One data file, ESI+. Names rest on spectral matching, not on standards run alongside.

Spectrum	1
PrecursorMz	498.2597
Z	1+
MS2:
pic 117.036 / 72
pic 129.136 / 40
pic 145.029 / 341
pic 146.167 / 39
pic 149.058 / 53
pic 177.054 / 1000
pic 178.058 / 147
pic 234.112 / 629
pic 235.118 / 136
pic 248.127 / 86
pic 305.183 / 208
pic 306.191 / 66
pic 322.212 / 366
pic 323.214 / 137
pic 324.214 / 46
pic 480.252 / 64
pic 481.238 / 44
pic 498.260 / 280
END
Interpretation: Neutral formula C27H35N3O6 ([M+H]+); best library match Di-feruloyl-spermidine, SMILES COc1cc(C=CC(=O)NCCCCNCCCNC(=O)C=Cc2ccc(O)c(OC)c2)ccc1O. Compound class: Phenols. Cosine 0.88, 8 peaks. It comes off at 227 s.
Assigned peaks: 498.260 = C27H36N3O6+ (precursor) | 322.212 = C17H28N3O3+ (C10H8O3 lost) | 234.112 = C13H16NO3+ (piece *CCCNC(=O)C=Cc1ccc(O)c(OC)c1) | 177.054 = C10H9O3+ feruloyl acylium | 145.029 = C9H5O2+

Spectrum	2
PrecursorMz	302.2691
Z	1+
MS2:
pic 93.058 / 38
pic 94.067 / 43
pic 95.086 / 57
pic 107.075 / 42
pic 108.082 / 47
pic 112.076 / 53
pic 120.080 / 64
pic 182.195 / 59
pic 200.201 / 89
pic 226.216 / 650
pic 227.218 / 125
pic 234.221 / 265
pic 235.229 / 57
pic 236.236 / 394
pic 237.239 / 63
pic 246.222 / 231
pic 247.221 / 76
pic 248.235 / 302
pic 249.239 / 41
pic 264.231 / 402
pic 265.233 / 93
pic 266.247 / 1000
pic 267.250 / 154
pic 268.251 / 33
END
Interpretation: Ion C17H36NO3+, likely [M+H]+ of C17H35NO3; structure open. It comes off at 360 s.
Assigned peaks: 266.247 = C17H32NO+ (2 H2O lost) | 248.235 = C17H30N+ (3 H2O lost) | 236.236 = C16H30N+ (CH6O3 lost) | 234.221 = C16H28N+ (CH8O3 lost) | 226.216 = C14H28NO+ (C3H8O2 lost) | 200.201 = C12H26NO+ (C5H10O2 lost) | 120.080 = C8H10N+ (C9H26O3 lost) | 112.076 = C6H10NO+ (C11H26O2 lost) | 108.082 = C7H10N+ (C10H26O3 lost) | 95.086 = C7H11+
Structure candidates for C17H35NO3 [M+H]+, most likely first: 2-(hydroxymethyl)-6-undecylpiperidine-3,4-diol, CCCCCCCCCCCC1CC(O)C(O)C(CO)N1 (0.07) | 2-dodecyl-5-(hydroxymethyl)pyrrolidine-3,4-diol, CCCCCCCCCCCCC1NC(CO)C(O)C1O (0.06) | none of these (0.87)

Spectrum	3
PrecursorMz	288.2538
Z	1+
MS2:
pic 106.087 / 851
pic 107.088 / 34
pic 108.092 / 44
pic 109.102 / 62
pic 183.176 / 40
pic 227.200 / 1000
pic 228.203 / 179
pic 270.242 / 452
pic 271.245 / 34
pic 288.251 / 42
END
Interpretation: Tentative: Lauryl diethanolamide (C16H33NO3, [M+H]+), CCCCCCCCCCCC(=O)N(CCO)CCO, or a close isomer. Branching and double-bond position are not determined by this spectrum. Class: Fatty Acyls. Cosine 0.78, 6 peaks. It comes off at 399 s.
Assigned peaks: 288.251 = C16H34NO3+ (precursor) | 270.242 = C16H32NO2+ (H2O lost) | 227.200 = C14H27O2+ (C2H7NO lost) | 183.176 = C12H23O+ (C4H11NO2 lost)

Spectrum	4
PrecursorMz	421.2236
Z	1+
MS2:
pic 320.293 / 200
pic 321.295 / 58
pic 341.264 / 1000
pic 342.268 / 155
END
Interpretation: Ion C18H38NaO7S+, likely [M+Na]+ of C18H38O7S; structure open. Likely class: Organic sulfuric acids and derivatives. It comes off at 444 s.
Assigned peaks: 341.264 = C18H38NaO4+ (SO3 lost)
Structure candidates for C18H38O7S [M+Na]+, most likely first: 2-[2-(2-dodecoxyethoxy)ethoxy]ethyl hydrogen sulfate, CCCCCCCCCCCCOCCOCCOCCOS(=O)(=O)O (0.46) | none of these (0.54)

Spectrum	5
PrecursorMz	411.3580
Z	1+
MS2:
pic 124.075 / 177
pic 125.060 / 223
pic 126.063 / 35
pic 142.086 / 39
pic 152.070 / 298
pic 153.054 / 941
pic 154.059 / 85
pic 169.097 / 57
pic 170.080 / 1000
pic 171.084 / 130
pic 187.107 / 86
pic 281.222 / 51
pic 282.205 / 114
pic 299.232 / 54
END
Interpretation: Composition C24H47N2O3+; not identified further. This ion alone may not settle the call. It comes off at 460 s.
Assigned peaks: 299.232 = C16H31N2O3+ (C8H16 lost) | 282.205 = C16H28NO3+ (C8H19N lost) | 281.222 = C16H29N2O2+ (C8H18O lost) | 187.107 = C8H15N2O3+ | 170.080 = C8H12NO3+ | 169.097 = C8H13N2O2+ | 153.054 = C8H9O3+ | 152.070 = C8H10NO2+ | 125.060 = C7H9O2+ | 124.075 = C7H10NO+

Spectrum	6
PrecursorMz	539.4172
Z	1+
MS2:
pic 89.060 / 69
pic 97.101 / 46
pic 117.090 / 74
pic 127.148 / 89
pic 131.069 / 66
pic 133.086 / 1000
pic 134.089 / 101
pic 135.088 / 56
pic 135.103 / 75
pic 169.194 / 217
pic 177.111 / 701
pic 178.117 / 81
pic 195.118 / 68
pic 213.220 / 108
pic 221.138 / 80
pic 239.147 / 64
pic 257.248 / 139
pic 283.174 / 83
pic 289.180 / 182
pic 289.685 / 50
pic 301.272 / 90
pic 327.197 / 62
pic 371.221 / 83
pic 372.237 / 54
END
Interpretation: Ion C28H59O9+, likely [M+H]+ of C28H58O9; structure open. Likely class: Organooxygen compounds. It comes off at 505 s.
Assigned peaks: 301.272 = C18H37O3+ | 289.180 = C18H25O3+ | 283.174 = C12H27O7+ | 257.248 = C16H33O2+ | 239.147 = C10H23O6+ | 221.138 = C10H21O5+ | 213.220 = C14H29O+ | 195.118 = C15H15+ | 169.194 = C12H25+ | 135.103 = C6H15O3+ | 131.069 = C6H11O3+ | 127.148 = C9H19+ | 117.090 = C6H13O2+ | 97.101 = C7H13+ | 89.060 = C4H9O2+
Structure candidates for C28H58O9 [M+H]+, most likely first: Octaethylene glycol monododecyl ether, CCCCCCCCCCCCOCCOCCOCCOCCOCCOCCOCCOCCO (0.55) | CC(C)CC(C)CC(CC(C)C)OCCOCCOCCOCCOCCOCCOCCOCCO (0.06) | none of these (0.39)

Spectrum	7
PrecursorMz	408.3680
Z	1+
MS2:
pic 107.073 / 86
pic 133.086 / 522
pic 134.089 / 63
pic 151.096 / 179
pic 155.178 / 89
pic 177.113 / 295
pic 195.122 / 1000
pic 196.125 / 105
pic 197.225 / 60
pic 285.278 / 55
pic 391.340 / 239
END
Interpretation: Ion C22H50NO5+, likely [M+NH4]+ of C22H46O5; structure open. Likely class: Organooxygen compounds. It comes off at 571 s.
Assigned peaks: 391.340 = C22H47O5+ (NH3 lost) | 197.225 = C14H29+ | 195.122 = C8H19O5+ | 155.178 = C11H23+ | 151.096 = C6H15O4+
Structure candidates for C22H46O5 [M+NH4]+, most likely first: 2-[2-[2-(2-tetradecoxyethoxy)ethoxy]ethoxy]ethanol, CCCCCCCCCCCCCCOCCOCCOCCOCCO (0.47) | CCCCCCCCCCC(C)CCOCCOCCOCCOCCO (in silico) (0.03) | none of these (0.50)

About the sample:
Organism listed for the study: Homo sapiens
Instrument: maXis
Sample: material: child mattress dust; health: asthma
Dataset: Mattress Dust
